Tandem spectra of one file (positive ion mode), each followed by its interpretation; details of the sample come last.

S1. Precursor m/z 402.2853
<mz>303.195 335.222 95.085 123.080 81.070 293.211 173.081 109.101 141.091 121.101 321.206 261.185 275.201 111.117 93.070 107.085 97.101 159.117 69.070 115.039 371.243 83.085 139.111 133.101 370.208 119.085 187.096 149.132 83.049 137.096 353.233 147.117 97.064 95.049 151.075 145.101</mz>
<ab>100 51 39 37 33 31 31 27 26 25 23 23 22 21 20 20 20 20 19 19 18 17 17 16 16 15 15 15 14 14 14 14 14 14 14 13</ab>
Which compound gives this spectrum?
Ion C21H40NO6+, likely [M+NH4]+ of C21H36O6; structure open. (p = 0.94). RT = 615 s.
Annotated peaks: 69.070 = C5H9+; 81.070 = C6H9+; 83.049 = C5H7O+; 83.085 = C6H11+; 93.070 = C7H9+; 95.049 = C6H7O+; 95.085 = C7H11+; 97.064 = C6H9O+; 97.101 = C7H13+; 107.085 = C8H11+; 109.101 = C8H13+; 111.117 = C8H15+; 115.039 = C5H7O3+; 119.085 = C9H11+; 121.101 = C9H13+; 123.080 = C8H11O+; 133.101 = C10H13+; 137.096 = C9H13O+; 139.111 = C9H15O+; 141.091 = C8H13O2+; 145.101 = C11H13+; 147.117 = C11H15+; 149.132 = C11H17+; 151.075 = C9H11O2+; 159.117 = C12H15+; 173.081 = C8H13O4+; 187.096 = C9H15O4+; 275.201 = C18H27O2+; 293.211 = C18H29O3+; 303.195 = C19H27O3+ (loss of C2H13NO3); 321.206 = C19H29O4+ (loss of C2H11NO2); 335.222 = C20H31O4+ (loss of CH9NO2); 371.243 = C20H35O6+ (loss of CH5N)

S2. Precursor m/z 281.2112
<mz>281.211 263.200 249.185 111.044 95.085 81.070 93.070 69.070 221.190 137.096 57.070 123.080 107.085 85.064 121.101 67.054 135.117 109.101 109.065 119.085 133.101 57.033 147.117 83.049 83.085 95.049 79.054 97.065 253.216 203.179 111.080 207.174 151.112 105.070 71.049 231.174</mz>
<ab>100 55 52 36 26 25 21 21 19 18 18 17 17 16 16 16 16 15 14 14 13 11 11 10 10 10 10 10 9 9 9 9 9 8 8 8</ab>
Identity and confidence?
Composition C17H29O3+; not identified further. (p = 1.00). RT = 610 s.
Annotated peaks: 57.033 = C3H5O+; 57.070 = C4H9+; 67.054 = C5H7+; 69.070 = C5H9+; 71.049 = C4H7O+; 79.054 = C6H7+; 81.070 = C6H9+; 83.049 = C5H7O+; 83.085 = C6H11+; 85.064 = C5H9O+; 93.070 = C7H9+; 95.049 = C6H7O+; 95.085 = C7H11+; 97.065 = C6H9O+; 105.070 = C8H9+; 107.085 = C8H11+; 109.065 = C7H9O+; 109.101 = C8H13+; 111.044 = C6H7O2+; 111.080 = C7H11O+; 119.085 = C9H11+; 121.101 = C9H13+; 123.080 = C8H11O+; 133.101 = C10H13+; 135.117 = C10H15+; 137.096 = C9H13O+; 147.117 = C11H15+; 151.112 = C10H15O+; 203.179 = C15H23+ (loss of C2H6O3); 207.174 = C14H23O+ (loss of C3H6O2); 221.190 = C15H25O+ (loss of C2H4O2); 231.174 = C16H23O+ (loss of CH6O2); 249.185 = C16H25O2+ (loss of CH4O); 253.216 = C16H29O2+ (loss of CO); 263.200 = C17H27O2+ (loss of H2O); 281.211 = precursor

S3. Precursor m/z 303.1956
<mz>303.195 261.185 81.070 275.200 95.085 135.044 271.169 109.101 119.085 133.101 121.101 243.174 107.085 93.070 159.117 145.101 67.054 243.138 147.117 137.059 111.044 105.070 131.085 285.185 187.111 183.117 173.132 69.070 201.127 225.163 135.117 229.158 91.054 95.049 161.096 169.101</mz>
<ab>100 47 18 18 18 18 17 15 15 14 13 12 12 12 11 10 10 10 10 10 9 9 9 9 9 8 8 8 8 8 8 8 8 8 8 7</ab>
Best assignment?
Composition C19H27O3+; not identified further. (p = 1.00). RT = 614 s.
Annotated peaks: 67.054 = C5H7+; 69.070 = C5H9+; 81.070 = C6H9+; 91.054 = C7H7+; 93.070 = C7H9+; 95.049 = C6H7O+; 95.085 = C7H11+; 105.070 = C8H9+; 107.085 = C8H11+; 109.101 = C8H13+; 111.044 = C6H7O2+; 119.085 = C9H11+; 121.101 = C9H13+; 131.085 = C10H11+; 133.101 = C10H13+; 135.044 = C8H7O2+; 135.117 = C10H15+; 137.059 = C8H9O2+; 145.101 = C11H13+; 147.117 = C11H15+; 159.117 = C12H15+; 161.096 = C11H13O+; 169.101 = C13H13+; 173.132 = C13H17+; 183.117 = C14H15+; 187.111 = C13H15O+; 201.127 = C14H17O+; 225.163 = C17H21+ (loss of C2H6O3); 229.158 = C16H21O+ (loss of C3H6O2); 243.138 = C16H19O2+ (loss of C3H8O); 243.174 = C17H23O+ (loss of C2H4O2); 261.185 = C17H25O2+ (loss of C2H2O); 271.169 = C18H23O2+ (loss of CH4O); 275.200 = C18H27O2+ (loss of CO); 285.185 = C19H25O2+ (loss of H2O); 303.195 = precursor

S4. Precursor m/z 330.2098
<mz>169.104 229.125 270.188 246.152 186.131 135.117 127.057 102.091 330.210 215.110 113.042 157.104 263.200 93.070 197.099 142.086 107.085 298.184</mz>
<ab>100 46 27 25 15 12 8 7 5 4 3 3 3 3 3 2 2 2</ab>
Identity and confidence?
Ion C17H32NO3S+, likely [M+H]+ of C17H31NO3S; structure open. Likely class: Carboxylic acids and derivatives. (p = 0.92). RT = 619 s.
Annotated peaks: 102.091 = C5H12NO+; 127.057 = C7H11S+; 135.117 = C10H15+; 169.104 = C10H17S+; 186.131 = C10H20NS+; 215.110 = C11H19O2S+; 229.125 = C12H21O2S+; 246.152 = C12H24NO2S+ (loss of C5H8O); 270.188 = C15H28NOS+ (loss of C2H4O2); 330.210 = precursor

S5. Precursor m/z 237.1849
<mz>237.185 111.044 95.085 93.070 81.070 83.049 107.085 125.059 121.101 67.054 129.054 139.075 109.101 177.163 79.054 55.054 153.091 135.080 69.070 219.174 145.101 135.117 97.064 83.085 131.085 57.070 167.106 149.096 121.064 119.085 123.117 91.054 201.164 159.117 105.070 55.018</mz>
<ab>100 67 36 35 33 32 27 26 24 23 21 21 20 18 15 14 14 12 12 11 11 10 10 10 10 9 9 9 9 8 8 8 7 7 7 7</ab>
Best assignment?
Composition C15H25O2+; not identified further. (p = 1.00). RT = 618 s.
Annotated peaks: 55.018 = C3H3O+; 55.054 = C4H7+; 57.070 = C4H9+; 67.054 = C5H7+; 69.070 = C5H9+; 79.054 = C6H7+; 81.070 = C6H9+; 83.049 = C5H7O+; 83.085 = C6H11+; 91.054 = C7H7+; 93.070 = C7H9+; 95.085 = C7H11+; 97.064 = C6H9O+; 105.070 = C8H9+; 107.085 = C8H11+; 109.101 = C8H13+; 111.044 = C6H7O2+; 119.085 = C9H11+; 121.064 = C8H9O+; 121.101 = C9H13+; 123.117 = C9H15+; 125.059 = C7H9O2+; 135.080 = C9H11O+; 135.117 = C10H15+; 139.075 = C8H11O2+ (loss of C7H14); 149.096 = C10H13O+ (loss of C5H12O); 153.091 = C9H13O2+ (loss of C6H12); 159.117 = C12H15+ (loss of C3H10O2); 167.106 = C10H15O2+ (loss of C5H10); 177.163 = C13H21+ (loss of C2H4O2); 201.164 = C15H21+ (loss of 2 H2O); 219.174 = C15H23O+ (loss of H2O); 237.185 = precursor

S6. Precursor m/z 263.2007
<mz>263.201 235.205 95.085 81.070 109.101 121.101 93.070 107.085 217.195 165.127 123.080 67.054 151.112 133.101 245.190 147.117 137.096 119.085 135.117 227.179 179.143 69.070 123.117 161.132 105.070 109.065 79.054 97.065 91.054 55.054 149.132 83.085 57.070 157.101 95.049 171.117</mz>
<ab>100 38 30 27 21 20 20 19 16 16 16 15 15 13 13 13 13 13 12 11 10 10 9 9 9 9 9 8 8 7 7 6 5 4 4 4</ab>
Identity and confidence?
Composition C17H27O2+; not identified further. (p = 1.00). RT = 621 s.
Annotated peaks: 55.054 = C4H7+; 57.070 = C4H9+; 67.054 = C5H7+; 69.070 = C5H9+; 79.054 = C6H7+; 81.070 = C6H9+; 83.085 = C6H11+; 91.054 = C7H7+; 93.070 = C7H9+; 95.049 = C6H7O+; 95.085 = C7H11+; 97.065 = C6H9O+; 105.070 = C8H9+; 107.085 = C8H11+; 109.065 = C7H9O+; 109.101 = C8H13+; 119.085 = C9H11+; 121.101 = C9H13+; 123.080 = C8H11O+; 123.117 = C9H15+; 133.101 = C10H13+; 135.117 = C10H15+; 137.096 = C9H13O+; 147.117 = C11H15+; 149.132 = C11H17+; 151.112 = C10H15O+; 161.132 = C12H17+; 165.127 = C11H17O+ (loss of C6H10O); 179.143 = C12H19O+ (loss of C5H8O); 217.195 = C16H25+ (loss of CH2O2); 227.179 = C17H23+ (loss of 2 H2O); 235.205 = C16H27O+ (loss of CO); 245.190 = C17H25O+ (loss of H2O); 263.201 = precursor

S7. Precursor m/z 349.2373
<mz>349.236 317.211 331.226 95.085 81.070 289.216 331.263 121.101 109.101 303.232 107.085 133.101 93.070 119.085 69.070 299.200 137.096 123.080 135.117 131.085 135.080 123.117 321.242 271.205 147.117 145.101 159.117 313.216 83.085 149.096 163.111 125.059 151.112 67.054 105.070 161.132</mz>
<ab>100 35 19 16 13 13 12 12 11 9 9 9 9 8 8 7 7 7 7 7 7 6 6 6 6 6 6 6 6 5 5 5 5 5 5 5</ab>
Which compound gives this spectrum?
Composition C21H33O4+; not identified further. (p = 1.00). RT = 621 s.
Annotated peaks: 67.054 = C5H7+; 69.070 = C5H9+; 81.070 = C6H9+; 83.085 = C6H11+; 93.070 = C7H9+; 95.085 = C7H11+; 105.070 = C8H9+; 107.085 = C8H11+; 109.101 = C8H13+; 119.085 = C9H11+; 121.101 = C9H13+; 123.080 = C8H11O+; 123.117 = C9H15+; 125.059 = C7H9O2+; 131.085 = C10H11+; 133.101 = C10H13+; 135.080 = C9H11O+; 135.117 = C10H15+; 137.096 = C9H13O+; 145.101 = C11H13+; 147.117 = C11H15+; 149.096 = C10H13O+; 151.112 = C10H15O+; 159.117 = C12H15+; 161.132 = C12H17+; 163.111 = C11H15O+; 271.205 = C19H27O+ (loss of C2H6O3); 289.216 = C19H29O2+ (loss of C2H4O2); 299.200 = C20H27O2+ (loss of CH6O2); 303.232 = C20H31O2+ (loss of CH2O2); 313.216 = C21H29O2+ (loss of 2 H2O); 317.211 = C20H29O3+ (loss of CH4O); 321.242 = C20H33O3+ (loss of CO); 331.226 = C21H31O3+ (loss of H2O); 349.236 = precursor

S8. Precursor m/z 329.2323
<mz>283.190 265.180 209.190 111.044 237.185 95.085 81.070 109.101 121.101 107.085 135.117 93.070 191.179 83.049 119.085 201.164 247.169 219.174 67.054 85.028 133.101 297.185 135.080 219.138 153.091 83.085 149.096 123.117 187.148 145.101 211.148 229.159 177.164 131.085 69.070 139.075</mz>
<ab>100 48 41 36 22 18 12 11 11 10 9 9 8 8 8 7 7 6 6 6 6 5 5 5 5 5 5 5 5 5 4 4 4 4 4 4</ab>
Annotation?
Ion C18H33O5+, likely [M+H]+ of C18H32O5; structure open. (p = 0.87). RT = 617 s.
Annotated peaks: 67.054 = C5H7+; 69.070 = C5H9+; 81.070 = C6H9+; 83.049 = C5H7O+; 83.085 = C6H11+; 85.028 = C4H5O2+; 93.070 = C7H9+; 95.085 = C7H11+; 107.085 = C8H11+; 109.101 = C8H13+; 111.044 = C6H7O2+; 119.085 = C9H11+; 121.101 = C9H13+; 123.117 = C9H15+; 131.085 = C10H11+; 133.101 = C10H13+; 135.080 = C9H11O+; 135.117 = C10H15+; 139.075 = C8H11O2+; 145.101 = C11H13+; 149.096 = C10H13O+; 153.091 = C9H13O2+; 177.164 = C13H21+; 191.179 = C14H23+; 201.164 = C15H21+; 209.190 = C14H25O+; 211.148 = C16H19+; 219.174 = C15H23O+; 229.159 = C16H21O+; 237.185 = C15H25O2+ (loss of C3H8O3); 247.169 = C16H23O2+ (loss of C2H10O3); 265.180 = C16H25O3+ (loss of C2H8O2); 283.190 = C16H27O4+ (loss of C2H6O)

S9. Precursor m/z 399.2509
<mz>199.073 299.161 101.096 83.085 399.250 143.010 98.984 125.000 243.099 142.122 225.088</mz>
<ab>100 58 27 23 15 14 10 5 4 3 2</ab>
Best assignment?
Level 2: Tri(butoxyethyl)phosphate | C18H39O7P | [M+H]+ | CCCCOCCOP(=O)(OCCOCCCC)OCCOCCCC. (Organic acids and derivatives / Organic phosphoric acids and derivatives). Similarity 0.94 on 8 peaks. RT = 610 s.
Annotated peaks: 83.085 = C6H11+; 98.984 = H4O4P+; 101.096 = C6H13O+ from *CCOCCCC; 125.000 = C2H6O4P+; 143.010 = C2H8O5P+; 199.073 = C6H16O5P+; 225.088 = C8H18O5P+; 243.099 = C8H20O6P+; 299.161 = C12H28O6P+ from *OP(=O)(OCCOCCCC)OCCOCCCC; 399.250 = precursor

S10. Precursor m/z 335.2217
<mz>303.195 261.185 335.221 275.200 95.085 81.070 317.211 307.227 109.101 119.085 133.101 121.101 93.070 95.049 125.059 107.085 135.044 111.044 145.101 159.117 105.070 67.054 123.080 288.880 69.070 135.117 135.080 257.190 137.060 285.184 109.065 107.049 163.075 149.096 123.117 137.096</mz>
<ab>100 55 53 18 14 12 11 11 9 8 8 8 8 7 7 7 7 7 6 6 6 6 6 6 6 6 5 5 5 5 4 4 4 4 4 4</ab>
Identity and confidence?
Composition C20H31O4+; not identified further. (p = 1.00). RT = 613 s.
Annotated peaks: 67.054 = C5H7+; 69.070 = C5H9+; 81.070 = C6H9+; 93.070 = C7H9+; 95.049 = C6H7O+; 95.085 = C7H11+; 105.070 = C8H9+; 107.049 = C7H7O+; 107.085 = C8H11+; 109.065 = C7H9O+; 109.101 = C8H13+; 111.044 = C6H7O2+; 119.085 = C9H11+; 121.101 = C9H13+; 123.080 = C8H11O+; 123.117 = C9H15+; 125.059 = C7H9O2+; 133.101 = C10H13+; 135.044 = C8H7O2+; 135.080 = C9H11O+; 135.117 = C10H15+; 137.060 = C8H9O2+; 137.096 = C9H13O+; 145.101 = C11H13+; 149.096 = C10H13O+; 159.117 = C12H15+; 163.075 = C10H11O2+; 257.190 = C18H25O+ (loss of C2H6O3); 261.185 = C17H25O2+ (loss of C3H6O2); 275.200 = C18H27O2+ (loss of C2H4O2); 285.184 = C19H25O2+ (loss of CH6O2); 303.195 = C19H27O3+ (loss of CH4O); 307.227 = C19H31O3+ (loss of CO); 317.211 = C20H29O3+ (loss of H2O); 335.221 = precursor

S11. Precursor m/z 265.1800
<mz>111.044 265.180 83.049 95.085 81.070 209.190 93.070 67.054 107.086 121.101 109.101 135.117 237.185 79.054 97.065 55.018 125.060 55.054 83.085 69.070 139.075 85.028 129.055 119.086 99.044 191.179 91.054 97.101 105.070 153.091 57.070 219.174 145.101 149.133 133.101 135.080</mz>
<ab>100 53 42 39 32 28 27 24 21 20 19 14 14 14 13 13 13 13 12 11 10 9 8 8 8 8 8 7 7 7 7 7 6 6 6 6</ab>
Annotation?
Composition C16H25O3+; not identified further. (p = 0.99). RT = 617 s.
Annotated peaks: 55.018 = C3H3O+; 55.054 = C4H7+; 57.070 = C4H9+; 67.054 = C5H7+; 69.070 = C5H9+; 79.054 = C6H7+; 81.070 = C6H9+; 83.049 = C5H7O+; 83.085 = C6H11+; 85.028 = C4H5O2+; 91.054 = C7H7+; 93.070 = C7H9+; 95.085 = C7H11+; 97.065 = C6H9O+; 97.101 = C7H13+; 99.044 = C5H7O2+; 105.070 = C8H9+; 107.086 = C8H11+; 109.101 = C8H13+; 111.044 = C6H7O2+; 119.086 = C9H11+; 121.101 = C9H13+; 125.060 = C7H9O2+; 129.055 = C6H9O3+; 133.101 = C10H13+; 135.080 = C9H11O+; 135.117 = C10H15+; 139.075 = C8H11O2+; 145.101 = C11H13+; 149.133 = C11H17+; 153.091 = C9H13O2+; 191.179 = C14H23+ (loss of C2H2O3); 209.190 = C14H25O+ (loss of C2O2); 219.174 = C15H23O+ (loss of CH2O2); 237.185 = C15H25O2+ (loss of CO); 265.180 = precursor

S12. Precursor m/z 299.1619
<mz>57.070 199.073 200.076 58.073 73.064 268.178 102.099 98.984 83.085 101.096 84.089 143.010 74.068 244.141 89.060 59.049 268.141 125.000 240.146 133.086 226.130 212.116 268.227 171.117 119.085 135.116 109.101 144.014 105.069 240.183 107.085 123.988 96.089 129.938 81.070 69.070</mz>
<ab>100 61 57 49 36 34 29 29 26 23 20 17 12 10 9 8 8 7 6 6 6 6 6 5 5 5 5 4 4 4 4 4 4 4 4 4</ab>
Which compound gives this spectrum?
Composition C12H28O6P+; not identified further. Likely class: Organic phosphoric acids and derivatives. Possibly formed in the source. (p = 0.99). RT = 611 s.
Annotated peaks: 57.070 = C4H9+; 59.049 = C3H7O+; 73.064 = C4H9O+; 83.085 = C6H11+; 89.060 = C4H9O2+; 98.984 = H4O4P+; 101.096 = C6H13O+; 105.069 = C8H9+; 107.085 = C8H11+; 109.101 = C8H13+; 119.085 = C9H11+; 125.000 = C2H6O4P+; 133.086 = C6H13O3+; 135.116 = C10H15+; 143.010 = C2H8O5P+; 199.073 = C6H16O5P+

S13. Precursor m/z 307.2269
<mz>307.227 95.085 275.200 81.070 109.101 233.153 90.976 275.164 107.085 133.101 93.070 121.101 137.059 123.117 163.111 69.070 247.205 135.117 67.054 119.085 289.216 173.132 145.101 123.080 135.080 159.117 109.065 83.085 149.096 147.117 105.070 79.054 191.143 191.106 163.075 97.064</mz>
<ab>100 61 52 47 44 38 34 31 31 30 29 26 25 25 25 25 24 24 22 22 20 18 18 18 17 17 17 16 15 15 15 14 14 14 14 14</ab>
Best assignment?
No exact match. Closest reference: 2-Methyl-6-methylidene-9-propan-2-yl-11-oxatricyclo[6.2.1.01,5]undecan-8-ol, C=C1CC2(O)OC3(CC2C(C)C)C(C)CCC13 ([M+H-H2O]+ 219.1743), shifted by +88.0524 (+C4H8O2). Ion formula C19H31O3+. Treat the relationship as a lead only. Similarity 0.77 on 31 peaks. RT = 620 s.
Annotated peaks: 67.054 = C5H7+; 69.070 = C5H9+; 79.054 = C6H7+; 81.070 = C6H9+; 83.085 = C6H11+; 93.070 = C7H9+; 95.085 = C7H11+; 97.064 = C6H9O+; 105.070 = C8H9+; 107.085 = C8H11+; 109.065 = C7H9O+; 109.101 = C8H13+; 119.085 = C9H11+; 121.101 = C9H13+; 123.080 = C8H11O+; 123.117 = C9H15+; 133.101 = C10H13+; 135.080 = C9H11O+; 135.117 = C10H15+; 145.101 = C11H13+; 147.117 = C11H15+; 149.096 = C10H13O+; 159.117 = C12H15+; 163.111 = C11H15O+; 173.132 = C13H17+; 191.143 = C13H19O+; 233.153 = C15H21O2+ (loss of C4H10O); 289.216 = C19H29O2+ (loss of H2O); 307.227 = precursor

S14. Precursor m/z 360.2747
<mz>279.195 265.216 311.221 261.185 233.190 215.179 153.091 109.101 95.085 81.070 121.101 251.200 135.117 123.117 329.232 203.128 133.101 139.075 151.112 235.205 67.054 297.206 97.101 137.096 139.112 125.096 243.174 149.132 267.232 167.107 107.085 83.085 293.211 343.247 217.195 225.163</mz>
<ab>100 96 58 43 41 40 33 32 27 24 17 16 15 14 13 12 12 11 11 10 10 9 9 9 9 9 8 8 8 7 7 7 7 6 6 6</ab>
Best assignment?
Composition C19H38NO5+; not identified further. (p = 1.00). RT = 614 s.
Annotated peaks: 67.054 = C5H7+; 81.070 = C6H9+; 83.085 = C6H11+; 95.085 = C7H11+; 97.101 = C7H13+; 107.085 = C8H11+; 109.101 = C8H13+; 121.101 = C9H13+; 123.117 = C9H15+; 125.096 = C8H13O+; 133.101 = C10H13+; 135.117 = C10H15+; 137.096 = C9H13O+; 139.075 = C8H11O2+; 139.112 = C9H15O+; 149.132 = C11H17+; 151.112 = C10H15O+; 153.091 = C9H13O2+; 167.107 = C10H15O2+; 203.128 = C10H19O4+; 215.179 = C16H23+; 217.195 = C16H25+; 233.190 = C16H25O+; 235.205 = C16H27O+; 243.174 = C17H23O+; 251.200 = C16H27O2+; 261.185 = C17H25O2+ (loss of C2H13NO3); 265.216 = C17H29O2+ (loss of C2H9NO3); 267.232 = C17H31O2+ (loss of C2H7NO3); 279.195 = C17H27O3+ (loss of C2H11NO2); 293.211 = C18H29O3+ (loss of CH9NO2); 297.206 = C17H29O4+ (loss of C2H9NO); 311.221 = C18H31O4+ (loss of CH7NO); 329.232 = C18H33O5+ (loss of CH5N); 343.247 = C19H35O5+ (loss of NH3)

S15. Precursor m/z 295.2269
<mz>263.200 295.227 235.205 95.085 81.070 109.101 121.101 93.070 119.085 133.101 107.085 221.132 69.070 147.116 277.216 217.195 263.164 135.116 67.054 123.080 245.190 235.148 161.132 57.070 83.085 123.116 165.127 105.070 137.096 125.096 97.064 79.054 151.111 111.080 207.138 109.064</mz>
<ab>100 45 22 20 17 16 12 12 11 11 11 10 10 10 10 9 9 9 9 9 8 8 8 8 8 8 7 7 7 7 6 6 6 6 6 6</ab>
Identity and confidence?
Composition C18H31O3+; not identified further. (p = 1.00). RT = 620 s.
Annotated peaks: 57.070 = C4H9+; 67.054 = C5H7+; 69.070 = C5H9+; 79.054 = C6H7+; 81.070 = C6H9+; 83.085 = C6H11+; 93.070 = C7H9+; 95.085 = C7H11+; 97.064 = C6H9O+; 105.070 = C8H9+; 107.085 = C8H11+; 109.064 = C7H9O+; 109.101 = C8H13+; 111.080 = C7H11O+; 119.085 = C9H11+; 121.101 = C9H13+; 123.080 = C8H11O+; 123.116 = C9H15+; 125.096 = C8H13O+; 133.101 = C10H13+; 135.116 = C10H15+; 137.096 = C9H13O+; 147.116 = C11H15+; 151.111 = C10H15O+; 161.132 = C12H17+; 165.127 = C11H17O+; 207.138 = C13H19O2+ (loss of C5H12O); 217.195 = C16H25+ (loss of C2H6O3); 235.205 = C16H27O+ (loss of C2H4O2); 245.190 = C17H25O+ (loss of CH6O2); 263.200 = C17H27O2+ (loss of CH4O); 277.216 = C18H29O2+ (loss of H2O); 295.227 = precursor

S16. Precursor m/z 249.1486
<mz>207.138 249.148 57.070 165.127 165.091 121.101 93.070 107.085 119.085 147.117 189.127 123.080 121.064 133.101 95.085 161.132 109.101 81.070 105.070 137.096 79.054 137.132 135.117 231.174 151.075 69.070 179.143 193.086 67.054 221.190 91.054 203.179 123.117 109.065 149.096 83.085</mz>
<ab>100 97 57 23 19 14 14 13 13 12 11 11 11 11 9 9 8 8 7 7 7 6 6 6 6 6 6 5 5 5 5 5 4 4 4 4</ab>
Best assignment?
Composition C15H21O3+; not identified further. (p = 1.00). RT = 615 s.
Annotated peaks: 57.070 = C4H9+; 67.054 = C5H7+; 69.070 = C5H9+; 79.054 = C6H7+; 81.070 = C6H9+; 91.054 = C7H7+; 93.070 = C7H9+; 95.085 = C7H11+; 105.070 = C8H9+; 107.085 = C8H11+; 109.065 = C7H9O+; 109.101 = C8H13+; 119.085 = C9H11+; 121.064 = C8H9O+; 121.101 = C9H13+; 123.080 = C8H11O+; 123.117 = C9H15+; 133.101 = C10H13+; 135.117 = C10H15+; 137.096 = C9H13O+; 137.132 = C10H17+; 147.117 = C11H15+; 149.096 = C10H13O+; 151.075 = C9H11O2+ (loss of C6H10O); 161.132 = C12H17+ (loss of C3H4O3); 165.091 = C10H13O2+ (loss of C5H8O); 165.127 = C11H17O+ (loss of C4H4O2); 179.143 = C12H19O+ (loss of C3H2O2); 189.127 = C13H17O+ (loss of C2H4O2); 193.086 = C11H13O3+ (loss of C4H8); 207.138 = C13H19O2+ (loss of C2H2O); 249.148 = precursor

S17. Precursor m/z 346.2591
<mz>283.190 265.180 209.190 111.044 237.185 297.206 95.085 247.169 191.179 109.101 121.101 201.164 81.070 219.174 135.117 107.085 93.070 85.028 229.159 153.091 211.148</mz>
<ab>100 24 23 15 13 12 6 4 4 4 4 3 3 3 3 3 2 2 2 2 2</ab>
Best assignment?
Ion C18H36NO5+, likely [M+NH4]+ of C18H32O5; structure open. (p = 0.99). RT = 617 s.
Annotated peaks: 95.085 = C7H11+; 111.044 = C6H7O2+; 209.190 = C14H25O+; 237.185 = C15H25O2+; 247.169 = C16H23O2+ (loss of C2H13NO3); 265.180 = C16H25O3+ (loss of C2H11NO2); 283.190 = C16H27O4+ (loss of C2H9NO); 297.206 = C17H29O4+ (loss of CH7NO)

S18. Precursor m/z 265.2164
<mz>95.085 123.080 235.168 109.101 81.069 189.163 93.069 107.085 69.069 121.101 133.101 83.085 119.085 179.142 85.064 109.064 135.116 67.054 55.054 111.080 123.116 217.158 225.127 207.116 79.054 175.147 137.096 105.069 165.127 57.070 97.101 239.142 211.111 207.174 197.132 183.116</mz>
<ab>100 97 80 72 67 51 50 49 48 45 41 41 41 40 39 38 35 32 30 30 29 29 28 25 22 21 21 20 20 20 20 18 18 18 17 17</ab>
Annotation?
Composition C17H29O2+; not identified further. (p = 1.00) Possibly an in-source product of S14. RT = 618 s.
Annotated peaks: 55.054 = C4H7+; 57.070 = C4H9+; 67.054 = C5H7+; 69.069 = C5H9+; 79.054 = C6H7+; 81.069 = C6H9+; 83.085 = C6H11+; 85.064 = C5H9O+; 93.069 = C7H9+; 95.085 = C7H11+; 97.101 = C7H13+; 105.069 = C8H9+; 107.085 = C8H11+; 109.064 = C7H9O+; 109.101 = C8H13+; 111.080 = C7H11O+; 119.085 = C9H11+; 121.101 = C9H13+; 123.080 = C8H11O+; 123.116 = C9H15+; 133.101 = C10H13+; 135.116 = C10H15+; 137.096 = C9H13O+; 165.127 = C11H17O+; 175.147 = C13H19+ (loss of C4H10O2); 179.142 = C12H19O+ (loss of C5H10O); 189.163 = C14H21+ (loss of C3H8O2); 207.174 = C14H23O+ (loss of C3H6O); 217.158 = C15H21O+ (loss of C2H8O); 235.168 = C15H23O2+ (loss of C2H6)

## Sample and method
Instrument: Orbitrap Fusion Lumos
Run details: method: positive mode, MS2, Orbitrap Fusion Lumos; material: marine dissolved organic matter
Study: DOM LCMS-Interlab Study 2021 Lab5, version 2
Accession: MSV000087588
